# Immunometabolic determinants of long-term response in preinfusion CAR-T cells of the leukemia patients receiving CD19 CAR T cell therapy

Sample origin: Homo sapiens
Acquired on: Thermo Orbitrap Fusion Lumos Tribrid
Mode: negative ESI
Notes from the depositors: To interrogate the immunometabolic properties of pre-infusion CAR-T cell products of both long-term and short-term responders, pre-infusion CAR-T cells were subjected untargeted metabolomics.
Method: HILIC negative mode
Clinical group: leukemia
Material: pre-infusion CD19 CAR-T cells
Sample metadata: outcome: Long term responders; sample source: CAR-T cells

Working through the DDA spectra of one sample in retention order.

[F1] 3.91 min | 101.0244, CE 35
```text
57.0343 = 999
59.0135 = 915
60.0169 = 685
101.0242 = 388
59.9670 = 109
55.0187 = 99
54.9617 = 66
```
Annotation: The ion is C4H5O3-. Estimated probability 1.00.
Peak formulas, by exact mass: 55.0187: C3H3O- (loss of CH2O2); 57.0343: C3H5O- (loss of CO2); 59.0135: C2H3O2- (loss of C2H2O); 101.0242: C4H5O3- (precursor)

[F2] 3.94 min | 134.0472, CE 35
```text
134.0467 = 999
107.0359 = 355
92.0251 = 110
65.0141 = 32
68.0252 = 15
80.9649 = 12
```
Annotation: C5H5N5, seen as [M-H]-; assigned to Adenine, Nc1nc[nH]c2ncnc1-2. Estimated probability 0.95.
Ranked candidates for C5H5N5 [M-H]-: Adenine, Nc1nc[nH]c2ncnc1-2 (95%); not listed (5%)
Peak formulas, by exact mass: 65.0141: C3HN2- (loss of C2H3N3); 92.0251: C4H2N3- (loss of CH2N2); 107.0359: C4H3N4- (loss of HCN); 134.0467: C5H4N5- (precursor)

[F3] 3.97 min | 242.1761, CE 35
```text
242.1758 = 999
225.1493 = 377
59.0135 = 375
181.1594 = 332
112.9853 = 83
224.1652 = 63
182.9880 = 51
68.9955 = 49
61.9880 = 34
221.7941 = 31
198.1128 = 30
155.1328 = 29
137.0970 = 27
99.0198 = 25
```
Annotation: Ion C13H24NO3-, likely [M-H]- of C13H25NO3; structure open. Class: Fatty Acyls. Estimated probability 0.74.
Ranked candidates for C13H25NO3 [M-H]-: 13-amino-13-oxotridecanoic acid, NC(=O)CCCCCCCCCCCC(=O)O (in silico) (7%); 2-amino-4-oxotridecanoic acid, CCCCCCCCCC(=O)CC(N)C(=O)O (4%); not listed (89%)
Peak formulas, by exact mass: 59.0135: C2H3O2-; 137.0970: C9H13O-; 181.1594: C12H21O- (loss of CH3NO2); 198.1128: C10H16NO3- (loss of C3H8); 224.1652: C13H22NO2- (loss of H2O); 225.1493: C13H21O3- (loss of NH3); 242.1758: C13H24NO3- (precursor)

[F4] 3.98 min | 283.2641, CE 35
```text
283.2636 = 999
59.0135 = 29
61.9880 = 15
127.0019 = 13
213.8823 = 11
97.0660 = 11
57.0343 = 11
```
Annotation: The ion is C18H35O2-. Estimated probability 1.00.
Peak formulas, by exact mass: 57.0343: C3H5O-; 59.0135: C2H3O2-; 97.0660: C6H9O-; 283.2636: C18H35O2- (precursor)

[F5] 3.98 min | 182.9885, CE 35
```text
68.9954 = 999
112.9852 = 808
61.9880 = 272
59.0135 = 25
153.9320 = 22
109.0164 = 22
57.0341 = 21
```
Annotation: The ion is C3HF6O2-. Class: Organooxygen compounds. Estimated probability 0.99.
Peak formulas, by exact mass: 68.9954: CF3-; 112.9852: C2F3O2- (loss of CHF3)

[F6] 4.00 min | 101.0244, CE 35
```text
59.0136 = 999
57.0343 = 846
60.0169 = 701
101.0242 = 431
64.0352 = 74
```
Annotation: The ion is C4H5O3-. Estimated probability 1.00.
Peak formulas, by exact mass: 57.0343: C3H5O- (loss of CO2); 59.0136: C2H3O2- (loss of C2H2O); 101.0242: C4H5O3- (precursor)

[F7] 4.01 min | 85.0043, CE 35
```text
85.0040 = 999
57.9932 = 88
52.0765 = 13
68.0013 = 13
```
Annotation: Ion C2HN2O2-, likely [M-H]- of C2H2N2O2; structure open. Estimated probability 0.98.
Ranked candidates for C2H2N2O2 [M-H]-: 1-cyano-N-hydroxyformamide, N#CC(=O)NO (24%); Furoxan, [O-][n+]1ccno1 (7%); not listed (69%)
Peak formulas, by exact mass: 57.9932: CNO2- (loss of HCN); 68.0013: C2N2O-•; 85.0040: C2HN2O2- (precursor)

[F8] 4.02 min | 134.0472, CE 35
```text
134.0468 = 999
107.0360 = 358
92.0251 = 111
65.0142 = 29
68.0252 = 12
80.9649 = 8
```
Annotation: C5H5N5, seen as [M-H]-; assigned to Adenine, Nc1nc[nH]c2ncnc1-2. Estimated probability 0.95.
Ranked candidates for C5H5N5 [M-H]-: Adenine, Nc1nc[nH]c2ncnc1-2 (95%); not listed (5%)
Peak formulas, by exact mass: 65.0142: C3HN2- (loss of C2H3N3); 92.0251: C4H2N3- (loss of CH2N2); 107.0360: C4H3N4- (loss of HCN); 134.0468: C5H4N5- (precursor)

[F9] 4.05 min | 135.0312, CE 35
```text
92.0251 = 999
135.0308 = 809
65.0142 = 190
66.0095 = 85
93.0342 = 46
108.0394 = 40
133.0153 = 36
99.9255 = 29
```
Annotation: The ion is C5H3N4O-. Class: Imidazopyrimidines. Estimated probability 1.00.
Peak formulas, by exact mass: 65.0142: C3HN2- (loss of C2H2N2O); 92.0251: C4H2N3- (loss of HNCO); 135.0308: C5H3N4O- (precursor)

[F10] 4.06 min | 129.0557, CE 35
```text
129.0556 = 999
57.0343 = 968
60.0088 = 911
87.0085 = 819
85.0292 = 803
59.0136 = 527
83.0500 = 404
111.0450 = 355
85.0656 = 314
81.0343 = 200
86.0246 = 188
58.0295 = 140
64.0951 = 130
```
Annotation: The ion is C6H9O3-. Estimated probability 1.00.
Peak formulas, by exact mass: 57.0343: C3H5O- (loss of C3H4O2); 59.0136: C2H3O2- (loss of C4H6O); 81.0343: C5H5O- (loss of CH4O2); 83.0500: C5H7O- (loss of CH2O2); 85.0292: C4H5O2- (loss of C2H4O); 85.0656: C5H9O- (loss of CO2); 87.0085: C3H3O3- (loss of C3H6); 111.0450: C6H7O2- (loss of H2O); 129.0556: C6H9O3- (precursor)

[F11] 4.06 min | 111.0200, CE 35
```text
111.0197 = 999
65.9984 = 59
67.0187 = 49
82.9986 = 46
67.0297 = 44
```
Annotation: The ion is C4H3N2O2-. Estimated probability 1.00.
Peak formulas, by exact mass: 65.9984: C3NO- (loss of CH3NO); 67.0297: C3H3N2- (loss of CO2); 111.0197: C4H3N2O2- (precursor)

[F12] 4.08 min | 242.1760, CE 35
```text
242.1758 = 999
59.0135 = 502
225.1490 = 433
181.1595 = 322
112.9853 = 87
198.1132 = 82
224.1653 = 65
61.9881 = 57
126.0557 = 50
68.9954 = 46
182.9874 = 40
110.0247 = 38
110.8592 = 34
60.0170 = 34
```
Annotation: The ion is C13H24NO3-. Class: Fatty Acyls. Estimated probability 0.97.
Peak formulas, by exact mass: 59.0135: C2H3O2-; 110.0247: C5H4NO2-; 126.0557: C6H8NO2-; 181.1595: C12H21O- (loss of CH3NO2); 198.1132: C10H16NO3- (loss of C3H8); 224.1653: C13H22NO2- (loss of H2O); 225.1490: C13H21O3- (loss of NH3); 242.1758: C13H24NO3- (precursor)

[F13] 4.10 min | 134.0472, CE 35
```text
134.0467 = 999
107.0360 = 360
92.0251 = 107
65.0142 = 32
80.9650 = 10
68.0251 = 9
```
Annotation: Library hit: Adenine; C5H5N5; [M-H]-; Nc1ncnc2[nH]cnc12. Compound class: Imidazopyrimidines.
Peak formulas, by exact mass: 65.0142: C3HN2- (loss of C2H3N3); 92.0251: C4H2N3- (loss of CH2N2); 107.0360: C4H3N4- (loss of HCN); 134.0467: C5H4N5- (precursor)

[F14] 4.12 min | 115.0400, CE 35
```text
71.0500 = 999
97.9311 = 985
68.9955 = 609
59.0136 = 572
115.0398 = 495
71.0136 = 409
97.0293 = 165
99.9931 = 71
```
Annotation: The ion is C5H7O3-. Estimated probability 1.00.
Peak formulas, by exact mass: 59.0136: C2H3O2- (loss of C3H4O); 71.0136: C3H3O2- (loss of C2H4O); 71.0500: C4H7O- (loss of CO2); 97.0293: C5H5O2- (loss of H2O); 115.0398: C5H7O3- (precursor)

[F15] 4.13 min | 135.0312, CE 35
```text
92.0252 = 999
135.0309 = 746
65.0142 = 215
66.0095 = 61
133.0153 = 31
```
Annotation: The ion is C5H3N4O-. Class: Imidazopyrimidines. Estimated probability 1.00.
Peak formulas, by exact mass: 65.0142: C3HN2- (loss of C2H2N2O); 92.0252: C4H2N3- (loss of HNCO); 135.0309: C5H3N4O- (precursor)

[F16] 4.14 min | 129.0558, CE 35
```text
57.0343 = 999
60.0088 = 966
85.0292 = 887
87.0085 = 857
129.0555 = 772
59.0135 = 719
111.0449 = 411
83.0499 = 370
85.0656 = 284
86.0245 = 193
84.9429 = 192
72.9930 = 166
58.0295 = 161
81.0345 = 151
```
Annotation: The ion is C6H9O3-. Estimated probability 1.00.
Peak formulas, by exact mass: 57.0343: C3H5O- (loss of C3H4O2); 59.0135: C2H3O2- (loss of C4H6O); 72.9930: C2HO3- (loss of C4H8); 81.0345: C5H5O- (loss of CH4O2); 83.0499: C5H7O- (loss of CH2O2); 85.0292: C4H5O2- (loss of C2H4O); 85.0656: C5H9O- (loss of CO2); 87.0085: C3H3O3- (loss of C3H6); 111.0449: C6H7O2- (loss of H2O); 129.0555: C6H9O3- (precursor)

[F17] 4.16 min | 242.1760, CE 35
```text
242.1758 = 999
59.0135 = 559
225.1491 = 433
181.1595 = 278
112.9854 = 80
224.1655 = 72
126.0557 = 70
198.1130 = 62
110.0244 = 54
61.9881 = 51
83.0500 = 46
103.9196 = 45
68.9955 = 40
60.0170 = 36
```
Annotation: Ion C13H24NO3-, likely [M-H]- of C13H25NO3; structure open. Estimated probability 0.74.
Ranked candidates for C13H25NO3 [M-H]-: 13-amino-13-oxotridecanoic acid, NC(=O)CCCCCCCCCCCC(=O)O (in silico) (7%); 2-amino-4-oxotridecanoic acid, CCCCCCCCCC(=O)CC(N)C(=O)O (4%); not listed (89%)
Peak formulas, by exact mass: 59.0135: C2H3O2-; 83.0500: C5H7O-; 110.0244: C5H4NO2-; 126.0557: C6H8NO2-; 181.1595: C12H21O- (loss of CH3NO2); 198.1130: C10H16NO3- (loss of C3H8); 224.1655: C13H22NO2- (loss of H2O); 225.1491: C13H21O3- (loss of NH3); 242.1758: C13H24NO3- (precursor)

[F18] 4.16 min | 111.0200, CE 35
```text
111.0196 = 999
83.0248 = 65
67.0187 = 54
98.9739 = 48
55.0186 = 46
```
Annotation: The ion is C4H3N2O2-. Estimated probability 0.99.
Peak formulas, by exact mass: 55.0186: C3H3O- (loss of CN2O); 83.0248: C3H3N2O- (loss of CO); 111.0196: C4H3N2O2- (precursor)

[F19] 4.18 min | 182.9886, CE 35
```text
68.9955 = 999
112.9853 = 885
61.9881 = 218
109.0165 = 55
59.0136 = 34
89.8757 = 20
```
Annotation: The ion is C3HF6O2-. Class: Organooxygen compounds. Estimated probability 0.99.
Peak formulas, by exact mass: 68.9955: CF3-; 112.9853: C2F3O2- (loss of CHF3)

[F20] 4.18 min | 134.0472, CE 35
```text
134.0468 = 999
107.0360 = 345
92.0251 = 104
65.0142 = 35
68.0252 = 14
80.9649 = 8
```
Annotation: C5H5N5, seen as [M-H]-; assigned to Adenine, Nc1nc[nH]c2ncnc1-2. Estimated probability 0.95.
Ranked candidates for C5H5N5 [M-H]-: Adenine, Nc1nc[nH]c2ncnc1-2 (95%); not listed (5%)
Peak formulas, by exact mass: 65.0142: C3HN2- (loss of C2H3N3); 92.0251: C4H2N3- (loss of CH2N2); 107.0360: C4H3N4- (loss of HCN); 134.0468: C5H4N5- (precursor)
